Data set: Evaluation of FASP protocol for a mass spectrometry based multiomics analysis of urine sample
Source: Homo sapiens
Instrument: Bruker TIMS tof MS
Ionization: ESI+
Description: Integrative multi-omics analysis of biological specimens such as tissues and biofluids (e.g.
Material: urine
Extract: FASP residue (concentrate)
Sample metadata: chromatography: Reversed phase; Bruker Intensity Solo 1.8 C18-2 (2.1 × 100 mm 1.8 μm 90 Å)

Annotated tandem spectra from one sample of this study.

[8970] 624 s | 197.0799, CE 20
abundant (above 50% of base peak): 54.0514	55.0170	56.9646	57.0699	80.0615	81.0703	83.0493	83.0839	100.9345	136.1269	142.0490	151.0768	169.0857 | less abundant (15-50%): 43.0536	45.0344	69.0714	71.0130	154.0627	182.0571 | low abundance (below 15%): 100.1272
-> The ion is C10H13O4+. Confidence 0.98.
Ranked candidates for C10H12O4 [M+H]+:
  Cantharidin, CC12C(=O)OC(=O)C1(C)C1CCC2O1, p=0.30
  4-oxo-1,5-dioxaspiro[5.5]undec-2-ene-3-carbaldehyde, O=CC1=COC2(CCCCC2)OC1=O, p=0.04
  other, p=0.66
Fragment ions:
  182.0571 = C9H10O4+•
  169.0857 = C9H13O3+ loss of CO
  154.0627 = C8H10O3+•
  83.0493 = C5H7O+ loss of C5H6O3
  81.0703 = C6H9+ loss of C4H4O4
  71.0130 = C3H3O2+ loss of C7H10O2
  57.0699 = C4H9+ loss of C6H4O4
  55.0170 = C3H3O+ loss of C7H10O3
  43.0536 = C3H7+ loss of C7H6O4

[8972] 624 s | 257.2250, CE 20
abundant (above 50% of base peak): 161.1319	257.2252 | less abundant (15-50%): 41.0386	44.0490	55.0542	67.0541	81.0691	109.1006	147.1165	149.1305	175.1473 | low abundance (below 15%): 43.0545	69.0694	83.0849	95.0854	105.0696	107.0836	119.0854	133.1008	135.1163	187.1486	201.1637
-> The ion is C19H29+. Confidence 0.96.
Fragment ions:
  257.2252 = precursor
  201.1637 = C15H21+ loss of C4H8
  175.1473 = C13H19+ loss of C6H10
  161.1319 = C12H17+ loss of C7H12
  147.1165 = C11H15+ loss of C8H14
  135.1163 = C10H15+ loss of C9H14
  133.1008 = C10H13+ loss of C9H16
  119.0854 = C9H11+ loss of C10H18
  109.1006 = C8H13+ loss of C11H16
  105.0696 = C8H9+ loss of C11H20
  95.0854 = C7H11+ loss of C12H18
  83.0849 = C6H11+ loss of C13H18
  81.0691 = C6H9+ loss of C13H20
  69.0694 = C5H9+ loss of C14H20
  67.0541 = C5H7+ loss of C14H22
  55.0542 = C4H7+
  43.0545 = C3H7+
  41.0386 = C3H5+

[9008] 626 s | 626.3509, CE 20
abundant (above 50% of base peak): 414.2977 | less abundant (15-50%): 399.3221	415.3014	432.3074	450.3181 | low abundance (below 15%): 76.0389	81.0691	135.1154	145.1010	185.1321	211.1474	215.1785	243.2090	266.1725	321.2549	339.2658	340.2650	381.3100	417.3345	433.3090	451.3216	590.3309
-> Likely formula C32H51NO11 ([M+H]+, ion C32H52NO11+). Likely class: Steroids and steroid derivatives. Confidence 0.91.
Ranked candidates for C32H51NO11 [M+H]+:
  Glycochenodeoxycholic acid 3-glucuronide, CC(CCC(=O)NCC(=O)O)C1CCC2C3C(O)CC4CC(OC5OC(C(=O)O)C(O)C(O)C5O)CCC4(C)C3CCC12C, p=0.14
  CC(CCC(=O)NCC(=O)O)C1CCC2C3CCC4CC(OC5OC(C(=O)O)C(O)C(O)C5O)CCC4(C)C3CC(O)C12C (in silico), p=0.08
  other, p=0.78
Fragment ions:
  590.3309 = C32H48NO9+ loss of 2 H2O
  450.3181 = C26H44NO5+ loss of C6H8O6
  417.3345 = C27H45O3+
  414.2977 = C26H40NO3+
  339.2658 = C24H35O+
  243.2090 = C18H27+
  215.1785 = C16H23+
  211.1474 = C16H19+
  185.1321 = C14H17+
  145.1010 = C11H13+
  135.1154 = C10H15+
  81.0691 = C6H9+
  76.0389 = C2H6NO2+

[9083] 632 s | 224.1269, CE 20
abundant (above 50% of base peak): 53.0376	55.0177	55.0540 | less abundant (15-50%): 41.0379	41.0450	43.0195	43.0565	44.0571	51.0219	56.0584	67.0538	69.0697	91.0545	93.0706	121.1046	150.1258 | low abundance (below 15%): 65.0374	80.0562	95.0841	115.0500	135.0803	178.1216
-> The ion is C12H18NO3+. Confidence 0.96.
Fragment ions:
  178.1216 = C11H16NO+ loss of CH2O2
  135.0803 = C9H11O+ loss of C3H7NO2
  91.0545 = C7H7+ loss of C5H11NO3
  69.0697 = C5H9+ loss of C7H9NO3
  67.0538 = C5H7+ loss of C7H11NO3
  65.0374 = C5H5+ loss of C7H13NO3
  55.0540 = C4H7+ loss of C8H11NO3
  55.0177 = C3H3O+ loss of C9H15NO2
  53.0376 = C4H5+ loss of C8H13NO3
  51.0219 = C4H3+ loss of C8H15NO3
  41.0379 = C3H5+ loss of C9H13NO3

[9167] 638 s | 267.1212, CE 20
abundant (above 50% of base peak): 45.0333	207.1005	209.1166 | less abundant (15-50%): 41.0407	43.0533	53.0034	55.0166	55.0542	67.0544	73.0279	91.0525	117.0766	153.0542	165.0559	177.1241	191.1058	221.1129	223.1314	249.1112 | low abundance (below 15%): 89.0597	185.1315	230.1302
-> The ion is C14H19O5+. Confidence 0.92.
Fragment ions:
  249.1112 = C14H17O4+ loss of H2O
  223.1314 = C13H19O3+ loss of CO2
  209.1166 = C12H17O3+ loss of C2H2O2
  207.1005 = C12H15O3+ loss of C2H4O2
  191.1058 = C12H15O2+ loss of C2H4O3
  153.0542 = C8H9O3+ loss of C6H10O2
  89.0597 = C4H9O2+ loss of C10H10O3
  73.0279 = C3H5O2+ loss of C11H14O3
  67.0544 = C5H7+
  55.0542 = C4H7+
  45.0333 = C2H5O+
  43.0533 = C3H7+

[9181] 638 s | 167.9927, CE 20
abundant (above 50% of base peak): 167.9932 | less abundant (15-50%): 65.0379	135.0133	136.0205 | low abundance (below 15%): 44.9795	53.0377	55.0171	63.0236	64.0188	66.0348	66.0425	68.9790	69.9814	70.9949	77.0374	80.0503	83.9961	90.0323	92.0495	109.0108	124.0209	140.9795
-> The ion is C7H6NS2+. Possibly formed in the source. Confidence 0.97.
Fragment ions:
  167.9932 = precursor
  136.0205 = C7H6NS+ loss of S
  135.0133 = C7H5NS+•
  124.0209 = C6H6NS+ loss of CS
  109.0108 = C6H5S+ loss of CHNS
  92.0495 = C6H6N+ loss of CS2
  77.0374 = C6H5+ loss of CHNS2
  70.9949 = C3H3S+ loss of C4H3NS
  68.9790 = C3HS+ loss of C4H5NS
  65.0379 = C5H5+ loss of C2HNS2
  64.0188 = C4H2N+ loss of C3H4S2
  63.0236 = C5H3+ loss of C2H3NS2
  44.9795 = CHS+ loss of C6H5NS

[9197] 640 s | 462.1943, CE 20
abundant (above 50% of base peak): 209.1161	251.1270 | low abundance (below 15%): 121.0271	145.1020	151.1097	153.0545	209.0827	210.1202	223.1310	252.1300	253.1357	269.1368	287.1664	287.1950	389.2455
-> Likely formula C20H28O11 ([M+NH4]+, ion C20H32NO11+). Confidence 0.96.
Fragment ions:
  251.1270 = C14H19O4+
  209.1161 = C12H17O3+
  153.0545 = C8H9O3+
  121.0271 = C7H5O2+

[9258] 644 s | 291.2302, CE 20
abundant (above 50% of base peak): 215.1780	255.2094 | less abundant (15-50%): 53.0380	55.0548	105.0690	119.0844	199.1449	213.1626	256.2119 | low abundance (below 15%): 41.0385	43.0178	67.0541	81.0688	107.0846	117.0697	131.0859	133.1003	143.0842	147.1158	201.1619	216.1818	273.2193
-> The ion is C19H31O2+. Confidence 1.00.
Fragment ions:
  273.2193 = C19H29O+ loss of H2O
  255.2094 = C19H27+ loss of 2 H2O
  215.1780 = C16H23+ loss of C3H8O2
  213.1626 = C16H21+ loss of C3H10O2
  147.1158 = C11H15+ loss of C8H16O2
  143.0842 = C11H11+ loss of C8H20O2
  133.1003 = C10H13+ loss of C9H18O2
  131.0859 = C10H11+ loss of C9H20O2
  119.0844 = C9H11+ loss of C10H20O2
  117.0697 = C9H9+ loss of C10H22O2
  107.0846 = C8H11+ loss of C11H20O2
  105.0690 = C8H9+ loss of C11H22O2
  81.0688 = C6H9+
  67.0541 = C5H7+
  55.0548 = C4H7+
  53.0380 = C4H5+
  43.0178 = C2H3O+
  41.0385 = C3H5+

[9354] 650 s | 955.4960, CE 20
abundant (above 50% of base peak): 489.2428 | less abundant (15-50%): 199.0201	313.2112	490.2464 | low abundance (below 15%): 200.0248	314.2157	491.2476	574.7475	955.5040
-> The ion is C50H76NaO16+. Confidence 0.98.
Fragment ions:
  955.5040 = precursor
  489.2428 = C25H38NaO8+
  199.0201 = C6H8NaO6+

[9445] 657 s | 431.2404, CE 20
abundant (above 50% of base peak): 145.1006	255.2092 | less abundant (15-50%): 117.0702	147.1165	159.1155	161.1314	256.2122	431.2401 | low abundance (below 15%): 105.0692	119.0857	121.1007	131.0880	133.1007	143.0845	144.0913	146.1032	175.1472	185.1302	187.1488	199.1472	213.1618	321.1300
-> The ion is C25H35O6+. Possibly formed in the source. Confidence 1.00.
Fragment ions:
  431.2401 = precursor
  255.2092 = C19H27+ loss of C6H8O6
  199.1472 = C15H19+
  175.1472 = C13H19+
  161.1314 = C12H17+
  159.1155 = C12H15+
  147.1165 = C11H15+
  145.1006 = C11H13+
  143.0845 = C11H11+
  133.1007 = C10H13+
  121.1007 = C9H13+
  119.0857 = C9H11+
  117.0702 = C9H9+
  105.0692 = C8H9+

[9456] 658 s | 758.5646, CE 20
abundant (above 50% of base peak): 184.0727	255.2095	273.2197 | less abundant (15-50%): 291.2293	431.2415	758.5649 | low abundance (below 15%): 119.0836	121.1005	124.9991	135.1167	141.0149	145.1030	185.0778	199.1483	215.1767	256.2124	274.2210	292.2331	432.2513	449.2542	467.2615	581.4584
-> Fragments are those of a phosphatidylcholine. Mass fits PC 34:2, C42H80NO8P, as [M+H]+.
Fragment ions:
  758.5649 = precursor
  431.2415 = C21H38NO6P+•
  273.2197 = C19H29O+
  255.2095 = C19H27+
  184.0727 = C5H15NO4P+
  135.1167 = C10H15+
  124.9991 = C2H6O4P+
  121.1005 = C9H13+

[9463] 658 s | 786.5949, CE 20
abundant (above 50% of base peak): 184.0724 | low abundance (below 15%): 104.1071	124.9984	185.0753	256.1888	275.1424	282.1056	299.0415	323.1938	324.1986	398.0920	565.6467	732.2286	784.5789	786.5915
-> [M+H]+ of PC 36:2, C44H84NO8P (rule-based lipid annotation). Only the total of carbons and double bonds is known.
Fragment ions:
  786.5915 = precursor
  184.0724 = C5H15NO4P+
  124.9984 = C2H6O4P+

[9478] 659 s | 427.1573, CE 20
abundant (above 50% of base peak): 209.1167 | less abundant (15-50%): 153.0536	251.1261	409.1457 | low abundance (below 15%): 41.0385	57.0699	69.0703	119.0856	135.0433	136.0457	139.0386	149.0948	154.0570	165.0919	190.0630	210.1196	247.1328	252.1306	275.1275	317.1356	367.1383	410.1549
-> The ion is C20H27O10+. Confidence 0.98.
Fragment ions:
  367.1383 = C18H23O8+ loss of C2H4O2
  275.1275 = C16H19O4+ loss of C4H8O6
  251.1261 = C14H19O4+ loss of C6H8O6
  247.1328 = C15H19O3+ loss of C5H8O7
  209.1167 = C12H17O3+
  153.0536 = C8H9O3+
  139.0386 = C7H7O3+
  135.0433 = C8H7O2+
  57.0699 = C4H9+

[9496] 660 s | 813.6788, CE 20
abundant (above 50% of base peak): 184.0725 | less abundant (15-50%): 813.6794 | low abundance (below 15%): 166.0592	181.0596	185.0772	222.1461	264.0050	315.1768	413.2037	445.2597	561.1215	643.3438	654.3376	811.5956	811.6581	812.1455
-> SM 42:2;O2, C47H93N2O6P, [M+H]+; sphingomyelin by its class-specific fragments. Only the total of carbons and double bonds is known.
Fragment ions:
  813.6794 = precursor
  184.0725 = C5H15NO4P+

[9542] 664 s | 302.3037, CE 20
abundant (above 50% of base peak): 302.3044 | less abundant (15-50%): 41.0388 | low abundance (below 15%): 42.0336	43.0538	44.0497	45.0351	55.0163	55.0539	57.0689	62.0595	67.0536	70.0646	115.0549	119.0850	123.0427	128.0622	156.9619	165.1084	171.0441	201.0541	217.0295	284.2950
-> The ion is C18H40NO2+. Confidence 0.97.
Fragment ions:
  302.3044 = precursor
  70.0646 = C4H8N+
  67.0536 = C5H7+
  62.0595 = C2H8NO+
  57.0689 = C4H9+
  55.0539 = C4H7+
  44.0497 = C2H6N+
  43.0538 = C3H7+
  42.0336 = C2H4N+
  41.0388 = C3H5+

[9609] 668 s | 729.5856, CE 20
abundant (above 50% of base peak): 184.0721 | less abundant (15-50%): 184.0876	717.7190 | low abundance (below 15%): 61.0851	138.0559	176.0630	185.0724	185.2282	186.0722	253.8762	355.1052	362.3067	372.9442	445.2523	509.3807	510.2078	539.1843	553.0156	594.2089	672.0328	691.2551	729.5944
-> sphingomyelin; SM 36:2;O2; C41H81N2O6P; [M+H]+.
Fragment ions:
  729.5944 = precursor
  184.0721 = C5H15NO4P+

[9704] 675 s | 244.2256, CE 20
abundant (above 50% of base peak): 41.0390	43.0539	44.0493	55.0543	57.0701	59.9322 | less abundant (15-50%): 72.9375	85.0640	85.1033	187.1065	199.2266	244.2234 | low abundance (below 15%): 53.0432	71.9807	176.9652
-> Likely formula C14H29NO2 ([M+H]+, ion C14H30NO2+). Confidence 0.90.
Fragment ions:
  244.2234 = precursor
  85.0640 = C5H9O+ loss of C9H21NO
  57.0701 = C4H9+ loss of C10H21NO2
  55.0543 = C4H7+ loss of C10H23NO2
  44.0493 = C2H6N+
  43.0539 = C3H7+
  41.0390 = C3H5+

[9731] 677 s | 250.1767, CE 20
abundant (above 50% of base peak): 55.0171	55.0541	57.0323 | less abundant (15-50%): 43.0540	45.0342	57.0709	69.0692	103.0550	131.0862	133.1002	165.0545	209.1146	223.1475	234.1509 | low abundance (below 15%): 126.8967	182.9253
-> The ion is C13H25NNaO2+. This ion alone may not settle the call. Confidence 0.93.
Fragment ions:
  133.1002 = C10H13+ loss of C3H12NNaO2
  69.0692 = C5H9+ loss of C8H16NNaO2
  57.0323 = C3H5O+ loss of C10H20NNaO
  55.0541 = C4H7+ loss of C9H18NNaO2
  55.0171 = C3H3O+ loss of C10H22NNaO
  45.0342 = C2H5O+
  43.0540 = C3H7+

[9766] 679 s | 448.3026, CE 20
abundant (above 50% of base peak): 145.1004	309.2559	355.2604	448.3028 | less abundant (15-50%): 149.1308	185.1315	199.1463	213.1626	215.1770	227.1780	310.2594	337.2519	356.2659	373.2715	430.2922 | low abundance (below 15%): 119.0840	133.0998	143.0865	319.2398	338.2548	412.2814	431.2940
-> The ion is C26H42NO5+. Confidence 1.00.
Fragment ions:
  448.3028 = precursor
  430.2922 = C26H40NO4+ loss of H2O
  412.2814 = C26H38NO3+ loss of 2 H2O
  373.2715 = C24H37O3+ loss of C2H5NO2
  355.2604 = C24H35O2+ loss of C2H7NO3
  337.2519 = C24H33O+ loss of C2H9NO4
  319.2398 = C24H31+ loss of C2H11NO5
  309.2559 = C23H33+ loss of C3H9NO5
  227.1780 = C17H23+
  213.1626 = C16H21+
  185.1315 = C14H17+
  145.1004 = C11H13+
  133.0998 = C10H13+

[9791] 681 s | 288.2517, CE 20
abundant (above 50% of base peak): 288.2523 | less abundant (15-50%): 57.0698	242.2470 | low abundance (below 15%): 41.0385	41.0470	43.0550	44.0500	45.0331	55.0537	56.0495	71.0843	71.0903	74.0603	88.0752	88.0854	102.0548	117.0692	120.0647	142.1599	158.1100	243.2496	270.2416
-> The ion is C16H34NO3+. Likely class: Carboxylic acids and derivatives. Confidence 1.00.
Fragment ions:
  288.2523 = precursor
  270.2416 = C16H32NO2+ loss of H2O
  242.2470 = C15H32NO+ loss of CH2O2
  120.0647 = C4H10NO3+ loss of C12H24
  102.0548 = C4H8NO2+ loss of C12H26O
  88.0752 = C4H10NO+
  74.0603 = C3H8NO+
  71.0843 = C5H11+
  57.0698 = C4H9+
  56.0495 = C3H6N+
  55.0537 = C4H7+
  45.0331 = C2H5O+
  44.0500 = C2H6N+
  43.0550 = C3H7+
  41.0385 = C3H5+

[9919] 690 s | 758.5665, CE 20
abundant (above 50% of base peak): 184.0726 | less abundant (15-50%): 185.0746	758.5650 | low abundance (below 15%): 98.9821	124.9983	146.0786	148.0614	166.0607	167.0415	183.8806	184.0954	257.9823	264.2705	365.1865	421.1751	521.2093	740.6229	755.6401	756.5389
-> Level 3: PC 34:2 | C42H80NO8P | [M+H]+.
Fragment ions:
  758.5650 = precursor
  184.0726 = C5H15NO4P+

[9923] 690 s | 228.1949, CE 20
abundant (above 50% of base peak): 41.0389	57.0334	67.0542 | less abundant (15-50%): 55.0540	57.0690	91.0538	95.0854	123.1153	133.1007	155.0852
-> The ion is C13H26NO2+. Confidence 0.97.
Fragment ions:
  133.1007 = C10H13+ loss of C3H13NO2
  95.0854 = C7H11+ loss of C6H15NO2
  91.0538 = C7H7+ loss of C6H19NO2
  67.0542 = C5H7+ loss of C8H19NO2
  57.0690 = C4H9+ loss of C9H17NO2
  57.0334 = C3H5O+ loss of C10H21NO
  55.0540 = C4H7+ loss of C9H19NO2
  41.0389 = C3H5+ loss of C10H21NO2

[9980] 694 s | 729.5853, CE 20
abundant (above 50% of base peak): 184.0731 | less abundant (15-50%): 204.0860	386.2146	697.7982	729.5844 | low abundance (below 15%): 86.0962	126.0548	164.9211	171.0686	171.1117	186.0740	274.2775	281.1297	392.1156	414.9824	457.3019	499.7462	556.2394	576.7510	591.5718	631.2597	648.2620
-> SM 36:2;O2, C41H81N2O6P, [M+H]+; sphingomyelin by its class-specific fragments.
Fragment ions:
  729.5844 = precursor
  281.1297 = C15H22O3P+
  184.0731 = C5H15NO4P+
  171.1117 = C8H15N2O2+
  126.0548 = C6H8NO2+
  86.0962 = C5H12N+

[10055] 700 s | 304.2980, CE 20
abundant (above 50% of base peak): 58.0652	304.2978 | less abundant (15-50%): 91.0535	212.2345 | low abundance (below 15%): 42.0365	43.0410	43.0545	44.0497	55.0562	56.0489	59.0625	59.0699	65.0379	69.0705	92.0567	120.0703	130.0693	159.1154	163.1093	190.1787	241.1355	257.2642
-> The ion is C21H38N+. Likely class: Benzene and substituted derivatives. Confidence 0.99.
Fragment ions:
  304.2978 = precursor
  159.1154 = C12H15+ loss of C9H23N
  91.0535 = C7H7+
  69.0705 = C5H9+
  65.0379 = C5H5+
  58.0652 = C3H8N+
  56.0489 = C3H6N+
  44.0497 = C2H6N+
  43.0545 = C3H7+

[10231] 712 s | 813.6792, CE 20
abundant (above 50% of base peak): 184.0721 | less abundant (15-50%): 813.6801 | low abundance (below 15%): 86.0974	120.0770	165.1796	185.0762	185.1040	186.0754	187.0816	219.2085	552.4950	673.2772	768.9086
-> Lipid: SM 42:2;O2 (C47H93N2O6P, [M+H]+). Sum composition; the individual chains are not resolved.
Fragment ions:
  813.6801 = precursor
  184.0721 = C5H15NO4P+
